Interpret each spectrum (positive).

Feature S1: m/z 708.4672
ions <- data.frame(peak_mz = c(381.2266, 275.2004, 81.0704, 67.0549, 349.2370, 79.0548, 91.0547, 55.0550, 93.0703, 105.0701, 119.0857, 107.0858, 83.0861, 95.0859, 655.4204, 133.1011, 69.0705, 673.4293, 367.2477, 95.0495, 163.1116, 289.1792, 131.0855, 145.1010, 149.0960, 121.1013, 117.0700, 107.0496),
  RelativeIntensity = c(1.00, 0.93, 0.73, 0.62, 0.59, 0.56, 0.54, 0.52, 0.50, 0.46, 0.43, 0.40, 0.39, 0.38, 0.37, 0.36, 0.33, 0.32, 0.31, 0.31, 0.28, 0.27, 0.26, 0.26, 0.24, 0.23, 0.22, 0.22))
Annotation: Assigned ions: 381.2266 C21H33O6+, 275.2004 C18H27O2+, 81.0704 C6H9+, 67.0549 C5H7+. C39H66NO10+; most likely C39H62O10 as [M+NH4]+. No structure assigned. Collision energy 27.5.

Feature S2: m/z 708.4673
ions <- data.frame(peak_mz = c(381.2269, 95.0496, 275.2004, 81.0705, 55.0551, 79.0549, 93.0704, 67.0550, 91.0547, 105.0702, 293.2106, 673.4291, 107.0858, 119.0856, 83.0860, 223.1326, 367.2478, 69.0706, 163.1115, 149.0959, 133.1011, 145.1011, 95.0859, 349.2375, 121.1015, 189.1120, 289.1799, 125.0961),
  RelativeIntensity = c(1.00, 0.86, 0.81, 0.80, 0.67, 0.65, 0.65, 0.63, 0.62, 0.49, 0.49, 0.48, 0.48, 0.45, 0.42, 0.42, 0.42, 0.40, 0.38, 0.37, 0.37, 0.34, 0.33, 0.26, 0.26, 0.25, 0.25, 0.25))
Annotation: Assigned ions: 381.2269 C21H33O6+, 275.2004 C18H27O2+, 95.0496 C6H7O+, 81.0705 C6H9+. C39H66NO10+; most likely C39H62O10 as [M+NH4]+. No structure assigned. Collision energy 27.5.

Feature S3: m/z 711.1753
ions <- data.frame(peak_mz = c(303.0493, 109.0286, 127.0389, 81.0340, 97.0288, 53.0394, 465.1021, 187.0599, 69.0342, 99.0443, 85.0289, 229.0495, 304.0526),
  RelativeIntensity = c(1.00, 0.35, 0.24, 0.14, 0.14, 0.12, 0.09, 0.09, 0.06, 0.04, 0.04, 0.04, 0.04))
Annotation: C31H35O19+; most likely C31H34O19 as [M+H]+. No structure assigned. Likely class: Flavonoids. Collision energy 27.5.

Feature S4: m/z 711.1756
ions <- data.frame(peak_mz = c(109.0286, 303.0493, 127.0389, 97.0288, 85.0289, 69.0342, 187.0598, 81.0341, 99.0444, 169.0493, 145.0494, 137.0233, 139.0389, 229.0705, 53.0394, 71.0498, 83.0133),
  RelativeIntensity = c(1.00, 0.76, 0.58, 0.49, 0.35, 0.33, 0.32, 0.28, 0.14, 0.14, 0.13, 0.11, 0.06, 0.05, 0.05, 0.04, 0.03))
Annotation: Fragment formulas: 303.0493 C15H11O7+, 127.0389 C6H7O3+, 109.0286 C6H5O2+. Composition C31H35O19+; not identified further. Likely class: Flavonoids. Collision energy 27.5.

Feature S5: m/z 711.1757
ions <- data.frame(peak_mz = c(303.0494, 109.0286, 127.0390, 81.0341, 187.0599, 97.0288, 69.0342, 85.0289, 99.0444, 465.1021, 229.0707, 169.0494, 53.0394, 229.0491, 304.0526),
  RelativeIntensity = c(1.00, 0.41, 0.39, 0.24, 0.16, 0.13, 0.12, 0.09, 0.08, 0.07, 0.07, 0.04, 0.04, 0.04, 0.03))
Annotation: C31H35O19+; most likely C31H34O19 as [M+H]+. No structure assigned. Likely class: Flavonoids. Collision energy 27.5.

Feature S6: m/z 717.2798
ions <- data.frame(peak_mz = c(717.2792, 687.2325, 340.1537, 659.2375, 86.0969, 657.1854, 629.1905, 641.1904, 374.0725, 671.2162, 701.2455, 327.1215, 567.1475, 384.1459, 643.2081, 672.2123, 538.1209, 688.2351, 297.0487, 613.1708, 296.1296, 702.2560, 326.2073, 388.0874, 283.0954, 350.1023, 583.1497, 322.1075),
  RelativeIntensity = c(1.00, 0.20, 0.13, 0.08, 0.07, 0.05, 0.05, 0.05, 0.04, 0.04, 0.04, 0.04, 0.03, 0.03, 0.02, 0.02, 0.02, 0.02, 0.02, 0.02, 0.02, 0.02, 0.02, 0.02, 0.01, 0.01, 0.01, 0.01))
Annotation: Unassigned. Collision energy 27.5.

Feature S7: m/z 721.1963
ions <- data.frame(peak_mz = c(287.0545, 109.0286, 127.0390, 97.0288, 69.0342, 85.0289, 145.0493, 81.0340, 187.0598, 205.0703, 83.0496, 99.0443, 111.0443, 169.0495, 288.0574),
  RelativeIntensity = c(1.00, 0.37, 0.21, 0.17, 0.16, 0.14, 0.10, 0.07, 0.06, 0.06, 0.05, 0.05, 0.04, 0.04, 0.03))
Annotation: Fragment formulas: 287.0545 C15H11O6+, 127.0390 C6H7O3+, 109.0286 C6H5O2+, 97.0288 C5H5O2+. Composition C33H37O18+; not identified further. Likely class: Flavonoids. Collision energy 27.5.

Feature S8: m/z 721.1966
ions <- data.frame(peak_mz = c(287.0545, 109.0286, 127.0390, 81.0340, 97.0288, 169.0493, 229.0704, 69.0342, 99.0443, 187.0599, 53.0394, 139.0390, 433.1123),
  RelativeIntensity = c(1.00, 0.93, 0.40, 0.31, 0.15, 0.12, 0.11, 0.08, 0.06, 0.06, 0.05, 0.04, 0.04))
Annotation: C33H37O18+; most likely C33H36O18 as [M+H]+. No structure assigned. Likely class: Flavonoids. Collision energy 27.5.

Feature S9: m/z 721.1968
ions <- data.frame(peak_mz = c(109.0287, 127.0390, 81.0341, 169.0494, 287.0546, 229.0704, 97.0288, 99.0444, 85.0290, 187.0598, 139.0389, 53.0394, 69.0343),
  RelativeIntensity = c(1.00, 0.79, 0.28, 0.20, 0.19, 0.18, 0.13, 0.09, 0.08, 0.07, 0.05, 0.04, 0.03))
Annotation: Fragments: 169.0494 C8H9O4+, 127.0390 C6H7O3+, 109.0287 C6H5O2+, 81.0341 C5H5O+. Composition C33H37O18+; not identified further. Likely class: Flavonoids. Collision energy 27.5.

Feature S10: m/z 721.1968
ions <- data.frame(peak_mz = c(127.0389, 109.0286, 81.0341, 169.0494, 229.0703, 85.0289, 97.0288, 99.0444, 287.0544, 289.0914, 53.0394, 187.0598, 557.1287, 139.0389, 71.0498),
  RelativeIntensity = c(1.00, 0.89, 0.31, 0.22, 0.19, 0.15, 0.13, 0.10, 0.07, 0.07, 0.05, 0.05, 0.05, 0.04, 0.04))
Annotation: Fragment formulas: 127.0389 C6H7O3+, 109.0286 C6H5O2+. C33H37O18+; most likely C33H36O18 as [M+H]+. No structure assigned. Likely class: Flavonoids. Collision energy 27.5.

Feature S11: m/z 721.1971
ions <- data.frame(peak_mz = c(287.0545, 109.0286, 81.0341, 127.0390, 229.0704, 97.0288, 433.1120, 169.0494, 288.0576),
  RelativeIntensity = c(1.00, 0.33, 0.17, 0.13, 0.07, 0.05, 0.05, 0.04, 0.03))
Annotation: C33H37O18+; most likely C33H36O18 as [M+H]+. No structure assigned. Likely class: Flavonoids. Collision energy 27.5.

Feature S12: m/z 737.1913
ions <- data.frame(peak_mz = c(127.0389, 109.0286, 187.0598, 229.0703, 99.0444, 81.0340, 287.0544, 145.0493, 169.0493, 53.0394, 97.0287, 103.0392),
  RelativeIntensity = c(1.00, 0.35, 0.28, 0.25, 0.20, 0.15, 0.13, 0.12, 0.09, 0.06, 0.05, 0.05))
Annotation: Composition C33H37O19+; not identified further. Likely class: Flavonoids. Collision energy 27.5.

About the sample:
Organism listed for the study: Aconitum carmichaelii
Instrument: Q Exactive
Project: Reference metabolome of Aconitum carmichaelii, several tissues, redundant spectra removed
